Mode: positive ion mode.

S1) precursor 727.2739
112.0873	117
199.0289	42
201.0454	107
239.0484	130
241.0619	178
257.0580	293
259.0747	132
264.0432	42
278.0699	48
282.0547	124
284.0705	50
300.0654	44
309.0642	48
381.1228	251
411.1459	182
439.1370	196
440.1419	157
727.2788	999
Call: No confident match or formula. It comes off at 79 s.

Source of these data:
Sample origin: Amycolatopsis
Instrument: Q-Exactive
Study design: Non-targeted MS/MS profiling of extracts from Amycolatopsis cell cultures, with blank runs included.
Preparation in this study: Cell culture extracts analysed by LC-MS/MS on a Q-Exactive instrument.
Run details: method: Q-Exactive LC-MS/MS; material: cell culture extract
Title: Amycolatopsis Extracts
Tags: Amycolatopsis, LC-MS/MS, extracts
